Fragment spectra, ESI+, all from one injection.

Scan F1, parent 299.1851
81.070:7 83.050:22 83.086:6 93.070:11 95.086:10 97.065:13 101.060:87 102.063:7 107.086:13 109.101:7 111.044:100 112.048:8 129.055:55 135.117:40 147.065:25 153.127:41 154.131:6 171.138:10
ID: The ion is C16H27O5+. (p = 1.00). RT = 256 s.
Peak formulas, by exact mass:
m/z 81.070 C6H9+
m/z 83.050 C5H7O+
m/z 83.086 C6H11+
m/z 93.070 C7H9+
m/z 95.086 C7H11+
m/z 97.065 C6H9O+
m/z 101.060 C5H9O2+
m/z 107.086 C8H11+
m/z 109.101 C8H13+
m/z 111.044 C6H7O2+
m/z 129.055 C6H9O3+
m/z 135.117 C10H15+
m/z 147.065 C6H11O4+
m/z 153.127 C10H17O+
m/z 171.138 C10H19O2+

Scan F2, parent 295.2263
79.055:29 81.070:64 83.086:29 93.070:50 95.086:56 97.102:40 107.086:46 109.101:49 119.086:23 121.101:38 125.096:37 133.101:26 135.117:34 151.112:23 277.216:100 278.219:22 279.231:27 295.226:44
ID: The ion is C18H31O3+. (p = 1.00). RT = 295 s.
Peak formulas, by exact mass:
m/z 79.055 C6H7+
m/z 81.070 C6H9+
m/z 83.086 C6H11+
m/z 93.070 C7H9+
m/z 95.086 C7H11+
m/z 97.102 C7H13+
m/z 107.086 C8H11+
m/z 109.101 C8H13+
m/z 119.086 C9H11+
m/z 121.101 C9H13+
m/z 133.101 C10H13+
m/z 135.117 C10H15+
m/z 151.112 C10H15O+
m/z 277.216 C18H29O2+ loss of H2O
m/z 295.226 C18H31O3+ precursor

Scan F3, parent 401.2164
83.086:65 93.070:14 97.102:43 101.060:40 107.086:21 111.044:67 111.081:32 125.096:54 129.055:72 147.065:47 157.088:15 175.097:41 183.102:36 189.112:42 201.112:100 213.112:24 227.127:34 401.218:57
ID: The ion is C20H33O8+. (p = 0.91). RT = 286 s.
Peak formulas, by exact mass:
m/z 83.086 C6H11+
m/z 93.070 C7H9+
m/z 97.102 C7H13+
m/z 101.060 C5H9O2+
m/z 107.086 C8H11+
m/z 111.044 C6H7O2+
m/z 111.081 C7H11O+
m/z 129.055 C6H9O3+
m/z 147.065 C6H11O4+
m/z 175.097 C8H15O4+
m/z 183.102 C10H15O3+
m/z 189.112 C9H17O4+
m/z 201.112 C10H17O4+
m/z 213.112 C11H17O4+
m/z 227.127 C12H19O4+
m/z 401.218 C20H33O8+ precursor

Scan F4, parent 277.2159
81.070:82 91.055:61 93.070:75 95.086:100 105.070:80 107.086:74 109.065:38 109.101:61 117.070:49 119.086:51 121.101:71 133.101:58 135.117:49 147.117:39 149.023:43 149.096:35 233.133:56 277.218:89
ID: The ion is C18H29O2+. (p = 1.00). RT = 286 s.
Peak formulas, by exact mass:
m/z 81.070 C6H9+
m/z 91.055 C7H7+
m/z 93.070 C7H9+
m/z 95.086 C7H11+
m/z 105.070 C8H9+
m/z 107.086 C8H11+
m/z 109.065 C7H9O+
m/z 109.101 C8H13+
m/z 117.070 C9H9+
m/z 119.086 C9H11+
m/z 121.101 C9H13+
m/z 133.101 C10H13+
m/z 135.117 C10H15+
m/z 147.117 C11H15+
m/z 149.096 C10H13O+
m/z 277.218 C18H29O2+ precursor

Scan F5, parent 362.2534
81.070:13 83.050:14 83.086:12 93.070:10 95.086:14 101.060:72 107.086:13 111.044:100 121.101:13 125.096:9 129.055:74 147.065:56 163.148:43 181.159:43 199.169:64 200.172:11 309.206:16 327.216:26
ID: Ion C18H36NO6+, likely [M+NH4]+ of C18H32O6; structure open. (p = 0.99). RT = 292 s.
Peak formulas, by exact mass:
m/z 81.070 C6H9+
m/z 83.050 C5H7O+
m/z 83.086 C6H11+
m/z 93.070 C7H9+
m/z 95.086 C7H11+
m/z 101.060 C5H9O2+
m/z 107.086 C8H11+
m/z 111.044 C6H7O2+
m/z 121.101 C9H13+
m/z 129.055 C6H9O3+
m/z 147.065 C6H11O4+
m/z 163.148 C12H19+
m/z 181.159 C12H21O+
m/z 199.169 C12H23O2+
m/z 309.206 C18H29O4+ loss of 2 H2O + NH3
m/z 327.216 C18H31O5+ loss of H2O + NH3
Candidates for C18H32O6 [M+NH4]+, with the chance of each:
O=C(O)CCCCCCCCCCCOC(=O)CCCCC(=O)O (in silico), p=0.12
none of these, p=0.88

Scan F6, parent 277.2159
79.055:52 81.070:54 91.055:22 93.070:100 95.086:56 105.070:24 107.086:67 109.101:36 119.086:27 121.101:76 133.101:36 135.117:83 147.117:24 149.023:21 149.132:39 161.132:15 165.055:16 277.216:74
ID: The ion is C18H29O2+. (p = 1.00). RT = 307 s.
Peak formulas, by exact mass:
m/z 79.055 C6H7+
m/z 81.070 C6H9+
m/z 91.055 C7H7+
m/z 93.070 C7H9+
m/z 95.086 C7H11+
m/z 105.070 C8H9+
m/z 107.086 C8H11+
m/z 109.101 C8H13+
m/z 119.086 C9H11+
m/z 121.101 C9H13+
m/z 133.101 C10H13+
m/z 135.117 C10H15+
m/z 147.117 C11H15+
m/z 149.132 C11H17+
m/z 161.132 C12H17+
m/z 277.216 C18H29O2+ precursor

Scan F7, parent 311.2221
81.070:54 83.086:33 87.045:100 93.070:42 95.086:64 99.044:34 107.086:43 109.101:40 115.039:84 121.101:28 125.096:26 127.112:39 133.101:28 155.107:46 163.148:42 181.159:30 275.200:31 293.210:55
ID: The ion is C18H31O4+. (p = 1.00). RT = 283 s.
Peak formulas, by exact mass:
m/z 81.070 C6H9+
m/z 83.086 C6H11+
m/z 87.045 C4H7O2+
m/z 93.070 C7H9+
m/z 95.086 C7H11+
m/z 99.044 C5H7O2+
m/z 107.086 C8H11+
m/z 109.101 C8H13+
m/z 115.039 C5H7O3+
m/z 121.101 C9H13+
m/z 127.112 C8H15O+
m/z 133.101 C10H13+
m/z 155.107 C9H15O2+
m/z 163.148 C12H19+
m/z 181.159 C12H21O+
m/z 275.200 C18H27O2+ loss of 2 H2O
m/z 293.210 C18H29O3+ loss of H2O

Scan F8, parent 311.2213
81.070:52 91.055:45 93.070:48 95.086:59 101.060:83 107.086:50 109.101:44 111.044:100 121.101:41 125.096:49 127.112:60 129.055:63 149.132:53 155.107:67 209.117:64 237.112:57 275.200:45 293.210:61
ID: The ion is C18H31O4+. (p = 1.00). RT = 277 s.
Peak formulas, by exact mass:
m/z 81.070 C6H9+
m/z 91.055 C7H7+
m/z 93.070 C7H9+
m/z 95.086 C7H11+
m/z 101.060 C5H9O2+
m/z 107.086 C8H11+
m/z 109.101 C8H13+
m/z 111.044 C6H7O2+
m/z 121.101 C9H13+
m/z 127.112 C8H15O+
m/z 129.055 C6H9O3+
m/z 149.132 C11H17+
m/z 155.107 C9H15O2+
m/z 209.117 C12H17O3+
m/z 275.200 C18H27O2+ loss of 2 H2O
m/z 293.210 C18H29O3+ loss of H2O

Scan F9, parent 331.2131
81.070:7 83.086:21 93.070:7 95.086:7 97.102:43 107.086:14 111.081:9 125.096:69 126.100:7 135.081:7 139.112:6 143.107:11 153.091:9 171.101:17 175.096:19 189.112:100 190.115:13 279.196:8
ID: Ion C17H31O6+, likely [M+H]+ of C17H30O6; structure open. (p = 0.95). RT = 268 s.
Peak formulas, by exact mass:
m/z 81.070 C6H9+
m/z 83.086 C6H11+
m/z 93.070 C7H9+
m/z 95.086 C7H11+
m/z 97.102 C7H13+
m/z 107.086 C8H11+
m/z 111.081 C7H11O+
m/z 139.112 C9H15O+
m/z 143.107 C8H15O2+
m/z 153.091 C9H13O2+
m/z 171.101 C9H15O3+
m/z 175.096 C8H15O4+
m/z 189.112 C9H17O4+
Candidates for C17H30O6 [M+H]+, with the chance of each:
O=C(O)CCCCCCCOC(=O)CCCCCCCC(=O)O (in silico), p=0.10
none of these, p=0.90

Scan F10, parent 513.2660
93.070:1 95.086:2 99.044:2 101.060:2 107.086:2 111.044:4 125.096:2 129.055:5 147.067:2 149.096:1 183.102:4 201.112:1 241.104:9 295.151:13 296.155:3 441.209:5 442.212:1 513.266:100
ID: Ion C24H42NaO10+, likely [M+Na]+ of C24H42O10; structure open. Another ion of the same compound would help confirm this. (p = 0.92). RT = 254 s.
Peak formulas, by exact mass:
m/z 93.070 C7H9+
m/z 95.086 C7H11+
m/z 99.044 C5H7O2+
m/z 101.060 C5H9O2+
m/z 107.086 C8H11+
m/z 111.044 C6H7O2+
m/z 129.055 C6H9O3+
m/z 149.096 C10H13O+
m/z 183.102 C10H15O3+
m/z 201.112 C10H17O4+
m/z 241.104 C10H18NaO5+
m/z 295.151 C14H24NaO5+
m/z 441.209 C20H34NaO9+ loss of C4H8O
m/z 513.266 C24H42NaO10+ precursor

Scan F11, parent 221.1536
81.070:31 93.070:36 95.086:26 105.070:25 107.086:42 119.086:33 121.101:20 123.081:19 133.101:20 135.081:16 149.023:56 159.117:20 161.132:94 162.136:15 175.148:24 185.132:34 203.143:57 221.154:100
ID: The ion is C14H21O2+. (p = 1.00). RT = 264 s.
Peak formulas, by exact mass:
m/z 81.070 C6H9+
m/z 93.070 C7H9+
m/z 95.086 C7H11+
m/z 105.070 C8H9+
m/z 107.086 C8H11+
m/z 119.086 C9H11+
m/z 121.101 C9H13+
m/z 133.101 C10H13+ loss of C4H8O2
m/z 159.117 C12H15+ loss of C2H6O2
m/z 161.132 C12H17+ loss of C2H4O2
m/z 175.148 C13H19+ loss of CH2O2
m/z 185.132 C14H17+ loss of 2 H2O
m/z 203.143 C14H19O+ loss of H2O
m/z 221.154 C14H21O2+ precursor

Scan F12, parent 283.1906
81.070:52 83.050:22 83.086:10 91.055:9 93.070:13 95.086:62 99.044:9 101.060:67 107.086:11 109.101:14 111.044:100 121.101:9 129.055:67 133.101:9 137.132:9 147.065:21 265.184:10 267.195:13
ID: Ion C16H27O4+, likely [M+H]+ of C16H26O4; structure open. (p = 0.77). RT = 286 s.
Peak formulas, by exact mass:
m/z 81.070 C6H9+
m/z 83.050 C5H7O+
m/z 83.086 C6H11+
m/z 91.055 C7H7+
m/z 93.070 C7H9+
m/z 95.086 C7H11+
m/z 99.044 C5H7O2+
m/z 101.060 C5H9O2+
m/z 107.086 C8H11+
m/z 109.101 C8H13+
m/z 111.044 C6H7O2+
m/z 121.101 C9H13+
m/z 129.055 C6H9O3+
m/z 133.101 C10H13+
m/z 137.132 C10H17+
m/z 147.065 C6H11O4+
Candidates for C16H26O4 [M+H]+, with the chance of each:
CCCCCC=CC=CCOC(=O)CCCCC(=O)O (in silico), p=0.10
6-(3,7-dimethylocta-2,6-dienoxy)-6-oxohexanoic acid, CC(C)=CCCC(C)=CCOC(=O)CCCCC(=O)O, p=0.06
none of these, p=0.84

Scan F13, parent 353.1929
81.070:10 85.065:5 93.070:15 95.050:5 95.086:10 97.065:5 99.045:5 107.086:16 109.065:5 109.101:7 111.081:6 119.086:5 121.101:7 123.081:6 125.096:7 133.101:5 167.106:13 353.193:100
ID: Ion C17H30NaO6+, likely [M+Na]+ of C17H30O6; structure open. Another ion of the same compound would help confirm this. (p = 0.91). RT = 267 s.
Peak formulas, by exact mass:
m/z 81.070 C6H9+
m/z 85.065 C5H9O+
m/z 93.070 C7H9+
m/z 95.050 C6H7O+
m/z 95.086 C7H11+
m/z 97.065 C6H9O+
m/z 99.045 C5H7O2+
m/z 107.086 C8H11+
m/z 109.065 C7H9O+
m/z 109.101 C8H13+
m/z 111.081 C7H11O+
m/z 119.086 C9H11+
m/z 121.101 C9H13+
m/z 133.101 C10H13+
m/z 167.106 C10H15O2+
m/z 353.193 C17H30NaO6+ precursor

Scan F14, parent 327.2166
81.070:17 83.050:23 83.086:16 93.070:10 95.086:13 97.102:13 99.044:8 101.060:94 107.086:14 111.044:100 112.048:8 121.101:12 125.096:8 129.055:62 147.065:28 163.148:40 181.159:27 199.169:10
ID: Ion formula probably C18H31O5+. (p = 0.85). RT = 291 s.
Peak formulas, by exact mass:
m/z 81.070 C6H9+
m/z 83.050 C5H7O+
m/z 83.086 C6H11+
m/z 93.070 C7H9+
m/z 95.086 C7H11+
m/z 97.102 C7H13+
m/z 99.044 C5H7O2+
m/z 101.060 C5H9O2+
m/z 107.086 C8H11+
m/z 111.044 C6H7O2+
m/z 121.101 C9H13+
m/z 129.055 C6H9O3+
m/z 147.065 C6H11O4+
m/z 163.148 C12H19+
m/z 181.159 C12H21O+
m/z 199.169 C12H23O2+

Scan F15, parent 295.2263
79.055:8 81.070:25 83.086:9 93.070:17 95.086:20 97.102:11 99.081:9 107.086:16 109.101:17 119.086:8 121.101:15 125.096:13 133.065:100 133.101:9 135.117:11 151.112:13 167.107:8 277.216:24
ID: Ion C18H31O3+, likely [M+H]+ of C18H30O3; structure open. (p = 0.92). RT = 289 s.
Peak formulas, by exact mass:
m/z 79.055 C6H7+
m/z 81.070 C6H9+
m/z 83.086 C6H11+
m/z 93.070 C7H9+
m/z 95.086 C7H11+
m/z 97.102 C7H13+
m/z 99.081 C6H11O+
m/z 107.086 C8H11+
m/z 109.101 C8H13+
m/z 119.086 C9H11+
m/z 121.101 C9H13+
m/z 133.065 C9H9O+
m/z 133.101 C10H13+
m/z 135.117 C10H15+
m/z 151.112 C10H15O+
m/z 167.107 C10H15O2+
m/z 277.216 C18H29O2+ loss of H2O

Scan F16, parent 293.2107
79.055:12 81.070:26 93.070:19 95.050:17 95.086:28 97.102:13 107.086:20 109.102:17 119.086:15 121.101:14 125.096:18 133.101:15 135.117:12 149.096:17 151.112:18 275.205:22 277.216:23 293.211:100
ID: The ion is C18H29O3+. Likely class: Fatty Acyls. (p = 1.00). RT = 311 s.
Peak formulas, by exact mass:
m/z 79.055 C6H7+
m/z 81.070 C6H9+
m/z 93.070 C7H9+
m/z 95.050 C6H7O+
m/z 95.086 C7H11+
m/z 97.102 C7H13+
m/z 107.086 C8H11+
m/z 109.102 C8H13+
m/z 119.086 C9H11+
m/z 121.101 C9H13+
m/z 133.101 C10H13+
m/z 135.117 C10H15+
m/z 149.096 C10H13O+
m/z 151.112 C10H15O+
m/z 293.211 C18H29O3+ precursor

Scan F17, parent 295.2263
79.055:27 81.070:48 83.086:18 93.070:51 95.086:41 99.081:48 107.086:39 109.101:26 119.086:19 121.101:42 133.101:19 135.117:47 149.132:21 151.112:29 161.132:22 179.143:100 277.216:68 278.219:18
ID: Ion C18H31O3+, likely [M+H]+ of C18H30O3; structure open. (p = 0.93). RT = 318 s.
Peak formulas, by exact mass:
m/z 79.055 C6H7+
m/z 81.070 C6H9+
m/z 83.086 C6H11+
m/z 93.070 C7H9+
m/z 95.086 C7H11+
m/z 99.081 C6H11O+
m/z 107.086 C8H11+
m/z 109.101 C8H13+
m/z 119.086 C9H11+
m/z 121.101 C9H13+
m/z 133.101 C10H13+
m/z 135.117 C10H15+
m/z 149.132 C11H17+
m/z 151.112 C10H15O+
m/z 161.132 C12H17+
m/z 179.143 C12H19O+
m/z 277.216 C18H29O2+ loss of H2O

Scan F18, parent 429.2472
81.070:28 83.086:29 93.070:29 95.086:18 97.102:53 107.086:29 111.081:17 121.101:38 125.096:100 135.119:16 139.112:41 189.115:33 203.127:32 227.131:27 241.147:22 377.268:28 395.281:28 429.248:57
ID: The ion is C22H37O8+. (p = 0.98). RT = 259 s.
Peak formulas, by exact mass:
m/z 81.070 C6H9+
m/z 83.086 C6H11+
m/z 93.070 C7H9+
m/z 95.086 C7H11+
m/z 97.102 C7H13+
m/z 107.086 C8H11+
m/z 111.081 C7H11O+
m/z 121.101 C9H13+
m/z 139.112 C9H15O+
m/z 203.127 C10H19O4+
m/z 429.248 C22H37O8+ precursor

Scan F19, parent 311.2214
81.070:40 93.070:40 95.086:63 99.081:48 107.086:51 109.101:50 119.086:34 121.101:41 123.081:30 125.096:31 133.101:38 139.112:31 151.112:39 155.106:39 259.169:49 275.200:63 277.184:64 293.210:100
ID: The ion is C18H31O4+. (p = 1.00). RT = 254 s.
Peak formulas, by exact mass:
m/z 81.070 C6H9+
m/z 93.070 C7H9+
m/z 95.086 C7H11+
m/z 99.081 C6H11O+
m/z 107.086 C8H11+
m/z 109.101 C8H13+
m/z 119.086 C9H11+
m/z 121.101 C9H13+
m/z 133.101 C10H13+
m/z 139.112 C9H15O+
m/z 151.112 C10H15O+
m/z 155.106 C9H15O2+
m/z 259.169 C17H23O2+ loss of CH8O2
m/z 275.200 C18H27O2+ loss of 2 H2O
m/z 293.210 C18H29O3+ loss of H2O

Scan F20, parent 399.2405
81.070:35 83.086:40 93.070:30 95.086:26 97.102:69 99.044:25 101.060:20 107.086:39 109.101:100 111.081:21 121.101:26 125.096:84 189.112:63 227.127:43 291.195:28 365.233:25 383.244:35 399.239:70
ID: The ion is C21H35O7+. (p = 0.94). RT = 252 s.
Peak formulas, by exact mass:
m/z 81.070 C6H9+
m/z 83.086 C6H11+
m/z 93.070 C7H9+
m/z 95.086 C7H11+
m/z 97.102 C7H13+
m/z 99.044 C5H7O2+
m/z 101.060 C5H9O2+
m/z 107.086 C8H11+
m/z 109.101 C8H13+
m/z 111.081 C7H11O+
m/z 121.101 C9H13+
m/z 189.112 C9H17O4+
m/z 227.127 C12H19O4+
m/z 291.195 C18H27O3+
m/z 399.239 C21H35O7+ precursor

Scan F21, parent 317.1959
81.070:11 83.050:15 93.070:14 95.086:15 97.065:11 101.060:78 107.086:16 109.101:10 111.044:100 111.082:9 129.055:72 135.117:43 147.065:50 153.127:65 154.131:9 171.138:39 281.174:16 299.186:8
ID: Ion C16H29O6+, likely [M+H]+ of C16H28O6; structure open. (p = 0.97). RT = 261 s.
Peak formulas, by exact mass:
m/z 81.070 C6H9+
m/z 83.050 C5H7O+
m/z 93.070 C7H9+
m/z 95.086 C7H11+
m/z 97.065 C6H9O+
m/z 101.060 C5H9O2+
m/z 107.086 C8H11+
m/z 109.101 C8H13+
m/z 111.044 C6H7O2+
m/z 129.055 C6H9O3+
m/z 135.117 C10H15+
m/z 147.065 C6H11O4+
m/z 153.127 C10H17O+
m/z 171.138 C10H19O2+
m/z 281.174 C16H25O4+ loss of 2 H2O
m/z 299.186 C16H27O5+ loss of H2O

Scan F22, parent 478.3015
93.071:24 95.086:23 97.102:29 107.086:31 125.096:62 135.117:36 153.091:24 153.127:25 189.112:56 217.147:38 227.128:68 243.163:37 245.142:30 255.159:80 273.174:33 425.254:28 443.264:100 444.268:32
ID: The ion is C23H44NO9+. (p = 1.00). RT = 274 s.
Peak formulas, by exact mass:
m/z 95.086 C7H11+
m/z 97.102 C7H13+
m/z 107.086 C8H11+
m/z 135.117 C10H15+
m/z 153.091 C9H13O2+
m/z 153.127 C10H17O+
m/z 189.112 C9H17O4+
m/z 217.147 C14H19NO+•
m/z 227.128 C12H19O4+
m/z 243.163 C16H21NO+•
m/z 245.142 C15H19NO2+•
m/z 255.159 C14H23O4+
m/z 425.254 C23H37O7+ loss of 2 H2O + NH3
m/z 443.264 C23H39O8+ loss of H2O + NH3

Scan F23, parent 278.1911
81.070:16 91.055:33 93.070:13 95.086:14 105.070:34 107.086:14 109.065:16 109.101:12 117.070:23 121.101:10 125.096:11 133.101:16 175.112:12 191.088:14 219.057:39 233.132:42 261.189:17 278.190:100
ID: The ion is C20H24N+. (p = 1.00). RT = 249 s.
Peak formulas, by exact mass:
m/z 81.070 C6H9+
m/z 91.055 C7H7+
m/z 93.070 C7H9+
m/z 95.086 C7H11+
m/z 105.070 C8H9+
m/z 107.086 C8H11+
m/z 109.101 C8H13+
m/z 117.070 C9H9+
m/z 121.101 C9H13+
m/z 133.101 C10H13+
m/z 233.132 C18H17+ loss of C2H7N
m/z 278.190 C20H24N+ precursor

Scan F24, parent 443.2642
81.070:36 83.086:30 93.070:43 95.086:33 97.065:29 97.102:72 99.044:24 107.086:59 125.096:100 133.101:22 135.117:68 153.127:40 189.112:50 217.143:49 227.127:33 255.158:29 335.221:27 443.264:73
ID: The ion is C23H39O8+. Possibly formed in the source. (p = 0.99). RT = 267 s.
Peak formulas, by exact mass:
m/z 81.070 C6H9+
m/z 83.086 C6H11+
m/z 93.070 C7H9+
m/z 95.086 C7H11+
m/z 97.065 C6H9O+
m/z 97.102 C7H13+
m/z 99.044 C5H7O2+
m/z 107.086 C8H11+
m/z 133.101 C10H13+
m/z 135.117 C10H15+
m/z 153.127 C10H17O+
m/z 189.112 C9H17O4+
m/z 217.143 C11H21O4+
m/z 227.127 C12H19O4+
m/z 255.158 C14H23O4+
m/z 335.221 C20H31O4+
m/z 443.264 C23H39O8+ precursor

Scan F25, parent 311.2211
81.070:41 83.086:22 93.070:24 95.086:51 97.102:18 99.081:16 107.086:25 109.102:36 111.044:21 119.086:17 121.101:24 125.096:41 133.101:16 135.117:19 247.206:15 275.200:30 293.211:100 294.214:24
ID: The ion is C18H31O4+. (p = 1.00). RT = 312 s.
Peak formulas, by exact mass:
m/z 81.070 C6H9+
m/z 83.086 C6H11+
m/z 93.070 C7H9+
m/z 95.086 C7H11+
m/z 97.102 C7H13+
m/z 99.081 C6H11O+
m/z 107.086 C8H11+
m/z 109.102 C8H13+
m/z 111.044 C6H7O2+
m/z 119.086 C9H11+
m/z 121.101 C9H13+
m/z 133.101 C10H13+
m/z 135.117 C10H15+
m/z 247.206 C17H27O+ loss of CH2O2 + H2O
m/z 275.200 C18H27O2+ loss of 2 H2O
m/z 293.211 C18H29O3+ loss of H2O

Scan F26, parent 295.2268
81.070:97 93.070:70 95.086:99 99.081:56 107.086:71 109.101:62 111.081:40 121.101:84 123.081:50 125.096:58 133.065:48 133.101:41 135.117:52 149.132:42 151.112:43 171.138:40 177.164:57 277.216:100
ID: Tentative: FA 18:3;O (C18H30O3, [M+H]+). The places of the oxygens and of any double bond are not determined. RT = 269 s.
Peak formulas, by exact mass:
m/z 81.070 C6H9+
m/z 93.070 C7H9+
m/z 95.086 C7H11+
m/z 99.081 C6H11O+
m/z 107.086 C8H11+
m/z 109.101 C8H13+
m/z 111.081 C7H11O+
m/z 121.101 C9H13+
m/z 133.101 C10H13+
m/z 135.117 C10H15+
m/z 149.132 C11H17+
m/z 151.112 C10H15O+
m/z 277.216 C18H29O2+ loss of H2O

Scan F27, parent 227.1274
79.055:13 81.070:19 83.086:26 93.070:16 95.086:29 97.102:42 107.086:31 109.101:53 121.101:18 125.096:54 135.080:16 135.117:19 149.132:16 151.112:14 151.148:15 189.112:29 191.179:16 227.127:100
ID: The ion is C12H19O4+. (p = 0.99). RT = 293 s.
Peak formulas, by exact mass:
m/z 79.055 C6H7+
m/z 81.070 C6H9+
m/z 83.086 C6H11+
m/z 93.070 C7H9+
m/z 95.086 C7H11+
m/z 97.102 C7H13+
m/z 107.086 C8H11+
m/z 109.101 C8H13+
m/z 121.101 C9H13+
m/z 135.117 C10H15+ loss of C2H4O4
m/z 149.132 C11H17+ loss of CH2O4
m/z 151.112 C10H15O+ loss of C2H4O3
m/z 189.112 C9H17O4+ loss of C3H2
m/z 227.127 C12H19O4+ precursor

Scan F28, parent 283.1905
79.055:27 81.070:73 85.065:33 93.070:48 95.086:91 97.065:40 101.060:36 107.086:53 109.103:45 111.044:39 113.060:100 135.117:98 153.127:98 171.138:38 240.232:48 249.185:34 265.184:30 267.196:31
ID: The ion is C16H27O4+. (p = 0.98). RT = 275 s.
Peak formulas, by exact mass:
m/z 79.055 C6H7+
m/z 81.070 C6H9+
m/z 85.065 C5H9O+
m/z 93.070 C7H9+
m/z 95.086 C7H11+
m/z 97.065 C6H9O+
m/z 101.060 C5H9O2+
m/z 107.086 C8H11+
m/z 111.044 C6H7O2+
m/z 113.060 C6H9O2+
m/z 135.117 C10H15+
m/z 153.127 C10H17O+
m/z 171.138 C10H19O2+

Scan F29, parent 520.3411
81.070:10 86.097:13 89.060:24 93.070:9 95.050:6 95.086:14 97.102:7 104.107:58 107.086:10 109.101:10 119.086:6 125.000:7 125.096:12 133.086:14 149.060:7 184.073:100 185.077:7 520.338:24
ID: [M+H]+ of LPC 18:2, C26H50NO7P (rule-based lipid annotation). RT = 310 s.
Peak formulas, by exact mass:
m/z 81.070 C6H9+
m/z 86.097 C5H12N+
m/z 93.070 C7H9+
m/z 95.050 C6H7O+
m/z 95.086 C7H11+
m/z 97.102 C7H13+
m/z 104.107 C5H14NO+
m/z 107.086 C8H11+
m/z 109.101 C8H13+
m/z 119.086 C9H11+
m/z 125.000 C2H6O4P+
m/z 149.060 C9H9O2+
m/z 184.073 C5H15NO4P+
m/z 520.338 C26H51NO7P+ precursor

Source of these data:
Listed for the study as a whole: Homo sapiens, environmental samples
Mass spectrometer: Orbitrap (Q-Exactive)
Study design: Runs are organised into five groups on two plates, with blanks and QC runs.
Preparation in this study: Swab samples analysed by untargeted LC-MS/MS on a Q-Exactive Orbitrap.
Sample: material: swab
Repository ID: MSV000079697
